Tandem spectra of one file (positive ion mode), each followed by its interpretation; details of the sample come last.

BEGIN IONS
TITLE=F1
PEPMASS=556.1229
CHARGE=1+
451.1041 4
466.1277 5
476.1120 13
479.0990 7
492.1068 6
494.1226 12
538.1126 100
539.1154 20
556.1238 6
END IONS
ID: Fragments: 538.1126 C30H20NO9+, 494.1226 C29H20NO7+, 476.1120 C29H18NO6+. C30H22NO10+; most likely C30H21NO10 as [M+H]+. No structure assigned. Confidence 0.97. tR 306 s.

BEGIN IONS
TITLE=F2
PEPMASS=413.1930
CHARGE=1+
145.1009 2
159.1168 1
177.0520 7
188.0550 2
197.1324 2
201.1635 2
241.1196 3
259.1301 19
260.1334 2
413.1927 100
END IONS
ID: Fragments: 259.1301 C14H20NaO3+, 241.1196 C14H18NaO2+, 201.1635 C15H21+, 177.0520 C8H10NaO3+. C22H30NaO6+; most likely C22H30O6 as [M+Na]+. No structure assigned. Confidence 0.98. tR 267 s.

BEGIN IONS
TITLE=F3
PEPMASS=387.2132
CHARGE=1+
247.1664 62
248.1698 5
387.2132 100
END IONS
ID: C21H32NaO5+; most likely C21H32O5 as [M+Na]+. No structure assigned. Confidence 0.98. tR 270 s.
Possible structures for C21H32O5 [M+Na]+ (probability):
  Talarolutin B, CC1CC(=O)C2=C(O1)OC1(C)CCC3C(C)(C)C(O)CC(O)C3(C)C1C2 22%
  Tricycloalternarene 6a, CC(CCC(O)C(C)(C)O)C1=CCC2(C)OC3=C(CC12)C(=O)CCC3O 11%
  Tricycloalternarene E, CC(CO)CCCC(C)C1=CCC2(C)OC3=C(CC12O)C(=O)C(O)CC3 11%
  Tricycloalternarene 6b, CC(CCC(O)C(C)(C)O)C1=CCC2(C)OC3=C(CC12)C(=O)C(O)CC3 8%
  none of these 48%

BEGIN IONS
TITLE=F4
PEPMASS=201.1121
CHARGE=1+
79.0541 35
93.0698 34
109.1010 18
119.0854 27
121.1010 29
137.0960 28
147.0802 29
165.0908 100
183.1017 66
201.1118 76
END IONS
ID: Peaks explained: 183.1017 C10H15O3+, 165.0908 C10H13O2+. The ion is C10H17O4+. Confidence 1.00. tR 275 s.

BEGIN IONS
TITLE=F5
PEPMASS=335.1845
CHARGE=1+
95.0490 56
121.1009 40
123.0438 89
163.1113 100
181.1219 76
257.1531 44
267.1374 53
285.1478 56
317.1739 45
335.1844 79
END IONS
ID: Fragment formulas: 181.1219 C11H17O2+, 163.1113 C11H15O+, 123.0438 C7H7O2+. The ion is C19H27O5+. Confidence 1.00. tR 279 s.

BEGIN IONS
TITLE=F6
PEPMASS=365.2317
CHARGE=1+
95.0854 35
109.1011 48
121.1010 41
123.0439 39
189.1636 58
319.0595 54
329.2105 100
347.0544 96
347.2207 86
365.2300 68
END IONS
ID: Fragments: 347.2207 C21H31O4+, 329.2105 C21H29O3+, 189.1636 C14H21+, 109.1011 C8H13+. C21H33O5+; most likely C21H32O5 as [M+H]+. No structure assigned. Confidence 0.90. tR 302 s.

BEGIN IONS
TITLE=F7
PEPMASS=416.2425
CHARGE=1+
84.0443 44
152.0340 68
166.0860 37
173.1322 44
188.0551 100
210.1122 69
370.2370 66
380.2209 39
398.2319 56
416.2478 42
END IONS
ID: Assigned ions: 210.1122 C11H16NO3+, 188.0551 C7H10NO5+, 152.0340 C7H6NO3+. C24H34NO5+; most likely C24H33NO5 as [M+H]+. No structure assigned. Confidence 0.99. tR 302 s.

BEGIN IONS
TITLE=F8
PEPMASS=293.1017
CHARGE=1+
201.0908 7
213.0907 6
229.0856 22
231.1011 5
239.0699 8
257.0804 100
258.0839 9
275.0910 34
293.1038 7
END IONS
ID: Neutral losses: H2O (water) to 275.0910, H4O2 (two waters) to 257.0804. Putatively Altenuene (C15H16O6, [M+H]+): COc1cc(O)c2c(c1)C1=CC(O)C(O)CC1(C)OC2=O. Belongs to Organoheterocyclic compounds / Benzopyrans. tR 303 s.

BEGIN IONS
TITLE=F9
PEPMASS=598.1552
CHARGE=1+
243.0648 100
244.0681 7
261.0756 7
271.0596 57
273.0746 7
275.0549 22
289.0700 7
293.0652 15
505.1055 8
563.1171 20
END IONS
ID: Fragment formulas: 563.1171 C29H23O12+, 293.0652 C14H13O7+, 275.0549 C14H11O6+, 271.0596 C15H11O5+, 261.0756 C14H13O5+, 243.0648 C14H11O4+. C29H28NO13+; most likely C29H24O13 as [M+NH4]+. No structure assigned. Confidence 0.96. tR 292 s.

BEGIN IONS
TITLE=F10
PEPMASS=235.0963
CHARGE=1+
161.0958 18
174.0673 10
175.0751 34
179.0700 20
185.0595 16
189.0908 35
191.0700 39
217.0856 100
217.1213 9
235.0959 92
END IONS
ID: Fragments: 217.0856 C13H13O3+, 191.0700 C11H11O3+, 189.0908 C12H13O2+, 179.0700 C10H11O3+, 175.0751 C11H11O2+, 161.0958 C11H13O+. C13H15O4+; most likely C13H14O4 as [M+H]+. No structure assigned. Confidence 0.83. tR 275 s.

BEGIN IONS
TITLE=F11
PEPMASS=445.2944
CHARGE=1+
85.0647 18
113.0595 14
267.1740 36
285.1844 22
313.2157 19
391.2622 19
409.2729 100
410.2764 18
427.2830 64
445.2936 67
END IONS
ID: Main product ions: 427.2830 C27H39O4+, 409.2729 C27H37O3+. The ion is C27H41O5+. Confidence 1.00. tR 306 s.

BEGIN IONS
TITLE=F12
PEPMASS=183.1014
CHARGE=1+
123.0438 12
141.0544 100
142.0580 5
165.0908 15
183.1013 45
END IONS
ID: Peaks explained: 165.0908 C10H13O2+, 141.0544 C7H9O3+, 123.0438 C7H7O2+. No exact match. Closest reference: 2-Methyl-5-(prop-1-en-2-yl)cyclohex-3-enone, C=C(C)C1C=CC(C)C(=O)C1 ([M+H]+ 151.1117), shifted by +31.9898 (+O2). 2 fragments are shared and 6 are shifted. So [M+H]+ of C10H14O3. Likely change: two more oxygens. Treat the relationship as a lead only. tR 291 s.

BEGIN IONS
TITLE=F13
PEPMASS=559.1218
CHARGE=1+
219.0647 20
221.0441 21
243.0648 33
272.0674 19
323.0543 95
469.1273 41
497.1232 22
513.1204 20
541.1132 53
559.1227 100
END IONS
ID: Assigned ions: 541.1132 C30H21O10+, 323.0543 C18H11O6+. C30H23O11+; most likely C30H22O11 as [M+H]+. No structure assigned. Confidence 0.95. tR 287 s.

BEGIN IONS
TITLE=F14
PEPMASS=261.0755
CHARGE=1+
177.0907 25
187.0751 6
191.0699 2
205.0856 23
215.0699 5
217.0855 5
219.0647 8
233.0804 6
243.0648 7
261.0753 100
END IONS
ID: Fragments: 205.0856 C12H13O3+, 177.0907 C11H13O2+. The ion is C14H13O5+. Confidence 0.99. tR 290 s.

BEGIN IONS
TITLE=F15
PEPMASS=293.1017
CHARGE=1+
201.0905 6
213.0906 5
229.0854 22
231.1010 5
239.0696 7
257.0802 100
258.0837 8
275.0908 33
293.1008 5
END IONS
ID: Fragments: 275.0908 C15H15O5+, 257.0802 C15H13O4+. [M+H]+ of Altenuene (C15H16O6); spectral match. COc1cc(O)c2c(c1)C1=CC(O)C(O)CC1(C)OC2=O. tR 292 s.

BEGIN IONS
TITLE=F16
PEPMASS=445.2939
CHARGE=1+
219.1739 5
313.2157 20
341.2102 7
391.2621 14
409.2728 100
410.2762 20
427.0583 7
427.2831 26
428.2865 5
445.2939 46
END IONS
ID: Assigned ions: 427.2831 C27H39O4+, 409.2728 C27H37O3+, 391.2621 C27H35O2+, 313.2157 C21H29O2+. C27H41O5+; most likely C27H40O5 as [M+H]+. No structure assigned. Confidence 0.93. tR 284 s.

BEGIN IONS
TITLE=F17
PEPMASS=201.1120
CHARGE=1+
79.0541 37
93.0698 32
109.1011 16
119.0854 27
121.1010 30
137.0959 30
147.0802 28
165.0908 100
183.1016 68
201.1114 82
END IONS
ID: Main product ions: 183.1016 C10H15O3+, 165.0908 C10H13O2+. The ion is C10H17O4+. Confidence 1.00. tR 304 s.

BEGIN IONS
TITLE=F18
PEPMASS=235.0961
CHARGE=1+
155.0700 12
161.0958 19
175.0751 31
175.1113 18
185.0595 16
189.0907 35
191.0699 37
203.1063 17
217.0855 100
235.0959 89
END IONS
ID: Fragments: 217.0855 C13H13O3+, 191.0699 C11H11O3+, 189.0907 C12H13O2+. C13H15O4+; most likely C13H14O4 as [M+H]+. No structure assigned. Confidence 0.82. tR 286 s.

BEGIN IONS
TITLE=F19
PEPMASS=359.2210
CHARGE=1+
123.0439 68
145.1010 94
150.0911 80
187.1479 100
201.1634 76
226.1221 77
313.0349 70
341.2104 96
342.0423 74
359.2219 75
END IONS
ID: Assigned ions: 341.2104 C22H29O3+, 187.1479 C14H19+. The ion is C22H31O4+. Confidence 1.00. tR 267 s.

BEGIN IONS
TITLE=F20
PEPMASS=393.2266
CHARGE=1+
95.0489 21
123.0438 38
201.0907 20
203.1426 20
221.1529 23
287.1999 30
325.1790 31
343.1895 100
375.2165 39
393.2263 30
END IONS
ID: Fragment formulas: 375.2165 C22H31O5+, 343.1895 C21H27O4+. The ion is C22H33O6+. Confidence 1.00. tR 278 s.

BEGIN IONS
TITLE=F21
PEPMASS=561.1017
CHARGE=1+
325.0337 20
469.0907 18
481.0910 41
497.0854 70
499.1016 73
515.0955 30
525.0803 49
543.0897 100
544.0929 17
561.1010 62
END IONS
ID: Fragments: 543.0897 C29H19O11+, 499.1016 C28H19O9+, 497.0854 C28H17O9+. The ion is C29H21O12+. Confidence 0.99. tR 308 s.

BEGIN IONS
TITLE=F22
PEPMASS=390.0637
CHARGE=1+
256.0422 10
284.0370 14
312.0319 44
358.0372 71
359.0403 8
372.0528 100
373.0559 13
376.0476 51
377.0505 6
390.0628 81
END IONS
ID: C18H16NO7S+; most likely C18H15NO7S as [M+H]+. No structure assigned. Confidence 0.81. tR 303 s.

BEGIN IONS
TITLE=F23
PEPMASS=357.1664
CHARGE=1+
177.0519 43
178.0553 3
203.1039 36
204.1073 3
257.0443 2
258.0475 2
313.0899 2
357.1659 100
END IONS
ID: Peaks explained: 203.1039 C11H16NaO2+, 177.0519 C8H10NaO3+. C19H26NaO5+; most likely C19H26O5 as [M+Na]+. No structure assigned. Confidence 0.92. tR 290 s.

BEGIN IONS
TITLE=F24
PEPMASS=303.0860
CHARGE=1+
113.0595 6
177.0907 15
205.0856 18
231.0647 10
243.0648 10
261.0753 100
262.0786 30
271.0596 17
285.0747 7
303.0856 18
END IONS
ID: Main product ions: 271.0596 C15H11O5+, 261.0753 C14H13O5+, 205.0856 C12H13O3+. The ion is C16H15O6+. Confidence 1.00. tR 292 s.

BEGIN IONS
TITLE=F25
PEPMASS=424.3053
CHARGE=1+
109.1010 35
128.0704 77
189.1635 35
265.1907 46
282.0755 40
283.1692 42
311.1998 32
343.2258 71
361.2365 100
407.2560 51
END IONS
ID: Fragment formulas: 361.2365 C22H33O4+, 343.2258 C22H31O3+. Tentative composition C24H42NO5+. Confidence 0.81. tR 296 s.

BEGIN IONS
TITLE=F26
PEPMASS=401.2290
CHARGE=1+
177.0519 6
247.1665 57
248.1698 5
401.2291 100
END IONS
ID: Fragments: 247.1665 C14H24NaO2+, 177.0519 C8H10NaO3+. C22H34NaO5+; most likely C22H34O5 as [M+Na]+. No structure assigned. Likely class: Prenol lipids. Confidence 1.00. tR 284 s.
Possible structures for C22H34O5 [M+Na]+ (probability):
  Tricycloalternarene 7b, COC1CCC2=C(CC3C(C(C)CCC(O)C(C)(C)O)=CCC3(C)O2)C1=O 9%
  Tricycloalternarene 7a, COC1CCC(=O)C2=C1OC1(C)CC=C(C(C)CCC(O)C(C)(C)O)C1C2 7%
  none of these 84%

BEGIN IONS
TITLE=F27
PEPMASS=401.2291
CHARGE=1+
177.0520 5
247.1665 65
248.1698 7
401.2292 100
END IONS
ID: Assigned ions: 247.1665 C14H24NaO2+, 177.0520 C8H10NaO3+. C22H34NaO5+; most likely C22H34O5 as [M+Na]+. No structure assigned. Likely class: Prenol lipids. Confidence 1.00. tR 295 s.
Possible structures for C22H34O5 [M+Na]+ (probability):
  Tricycloalternarene 7b, COC1CCC2=C(CC3C(C(C)CCC(O)C(C)(C)O)=CCC3(C)O2)C1=O 9%
  Tricycloalternarene 7a, COC1CCC(=O)C2=C1OC1(C)CC=C(C(C)CCC(O)C(C)(C)O)C1C2 7%
  none of these 84%

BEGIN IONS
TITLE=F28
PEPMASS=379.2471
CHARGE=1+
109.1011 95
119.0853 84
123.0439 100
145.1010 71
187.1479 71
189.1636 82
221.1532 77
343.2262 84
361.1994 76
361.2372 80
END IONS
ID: Peaks explained: 123.0439 C7H7O2+, 109.1011 C8H13+. The ion is C22H35O5+. Likely class: Prenol lipids. Confidence 1.00. tR 306 s.

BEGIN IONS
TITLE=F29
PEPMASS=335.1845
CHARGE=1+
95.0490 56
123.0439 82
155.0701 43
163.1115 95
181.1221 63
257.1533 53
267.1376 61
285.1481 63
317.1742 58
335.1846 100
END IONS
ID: Fragment formulas: 285.1481 C18H21O3+, 181.1221 C11H17O2+, 163.1115 C11H15O+, 123.0439 C7H7O2+. The ion is C19H27O5+. Confidence 1.00. tR 289 s.

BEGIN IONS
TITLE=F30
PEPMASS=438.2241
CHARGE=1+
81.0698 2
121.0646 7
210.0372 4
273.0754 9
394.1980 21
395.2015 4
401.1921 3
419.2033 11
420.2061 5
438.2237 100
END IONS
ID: Main product ions: 394.1980 C22H29NNaO4+, 273.0754 C15H13O5+, 121.0646 C8H9O+. C24H33NNaO5+; most likely C24H33NO5 as [M+Na]+. No structure assigned. Confidence 0.90. tR 307 s.

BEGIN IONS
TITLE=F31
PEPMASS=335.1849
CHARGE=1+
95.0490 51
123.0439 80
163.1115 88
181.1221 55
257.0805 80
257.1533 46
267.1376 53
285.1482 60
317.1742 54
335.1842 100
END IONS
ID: Fragment formulas: 163.1115 C11H15O+, 123.0439 C7H7O2+. C19H27O5+; most likely C19H26O5 as [M+H]+. No structure assigned. Confidence 0.94. tR 300 s.
Possible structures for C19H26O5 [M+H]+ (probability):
  Methyl nortricycloalternarate, COC(=O)CCC(C)C1=CCC2(C)OC3=C(CC12)C(=O)CCC3O 6%
  COC1CCC(=O)C2=C1OC1(C)CC=C(C(C)CCC(=O)O)C1C2 (in silico) 4%
  none of these 90%

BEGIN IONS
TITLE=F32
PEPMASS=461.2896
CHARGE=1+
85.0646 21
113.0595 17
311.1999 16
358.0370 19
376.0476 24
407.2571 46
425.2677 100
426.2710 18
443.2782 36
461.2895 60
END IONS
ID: Peaks explained: 443.2782 C27H39O5+, 425.2677 C27H37O4+, 407.2571 C27H35O3+, 85.0646 C5H9O+. The ion is C27H41O6+. Confidence 0.96. tR 291 s.

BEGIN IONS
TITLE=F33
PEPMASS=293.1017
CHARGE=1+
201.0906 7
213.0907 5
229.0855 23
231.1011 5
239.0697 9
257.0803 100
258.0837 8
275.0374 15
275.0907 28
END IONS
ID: [M+H]+, C15H16O6, C1=C2c3cc(OC)cc(O)c3C(=O)OC2(C)CC(O)C1O, Altenuene [level 2]. Class: Benzopyrans. tR 281 s.

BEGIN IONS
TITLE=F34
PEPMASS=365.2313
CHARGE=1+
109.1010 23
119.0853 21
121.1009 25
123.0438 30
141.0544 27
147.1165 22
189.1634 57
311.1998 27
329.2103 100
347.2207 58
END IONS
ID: Assigned ions: 347.2207 C21H31O4+, 329.2103 C21H29O3+, 189.1634 C14H21+. The ion is C21H33O5+. Confidence 1.00. tR 269 s.

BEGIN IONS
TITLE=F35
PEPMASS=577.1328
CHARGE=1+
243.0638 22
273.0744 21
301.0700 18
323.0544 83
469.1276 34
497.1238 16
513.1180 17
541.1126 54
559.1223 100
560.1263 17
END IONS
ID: Main product ions: 559.1223 C30H23O11+, 323.0544 C18H11O6+. C30H25O12+; most likely C30H24O12 as [M+H]+. No structure assigned. Confidence 0.94. tR 286 s.

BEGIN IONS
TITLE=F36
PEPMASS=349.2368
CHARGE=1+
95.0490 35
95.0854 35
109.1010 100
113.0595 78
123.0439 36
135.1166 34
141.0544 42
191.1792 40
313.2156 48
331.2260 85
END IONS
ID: Assigned ions: 331.2260 C21H31O3+, 313.2156 C21H29O2+, 191.1792 C14H23+, 141.0544 C7H9O3+, 113.0595 C6H9O2+, 109.1010 C8H13+. The ion is C21H33O4+. Likely class: Prenol lipids. Confidence 1.00. tR 307 s.

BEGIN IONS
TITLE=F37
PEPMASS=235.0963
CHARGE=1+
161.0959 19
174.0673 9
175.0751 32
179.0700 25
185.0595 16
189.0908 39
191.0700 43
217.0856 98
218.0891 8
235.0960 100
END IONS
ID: Main product ions: 217.0856 C13H13O3+, 191.0700 C11H11O3+, 189.0908 C12H13O2+, 175.0751 C11H11O2+. C13H15O4+; most likely C13H14O4 as [M+H]+. No structure assigned. Confidence 0.83. tR 297 s.

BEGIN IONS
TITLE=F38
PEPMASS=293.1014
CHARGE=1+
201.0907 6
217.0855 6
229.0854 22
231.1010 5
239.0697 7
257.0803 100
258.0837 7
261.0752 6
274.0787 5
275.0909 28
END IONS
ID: The precursor loses H2O (water) to 275.0909, H4O2 (two waters) to 257.0803. Level 2: Altenuene | C15H16O6 | [M+H]+ | COc1cc(O)c2c(c1)C1=CC(O)C(O)CC1(C)OC2=O. Class: Benzopyrans. tR 271 s.

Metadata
Organism: Alternaria
Mass spectrometer: Q Exactive
Time: 3 weeks
Method: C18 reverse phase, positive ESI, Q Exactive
Extract: ethyl acetate
Material: fungal culture extract
Dataset: Chemical and Genetic Fungal Diversity
MassIVE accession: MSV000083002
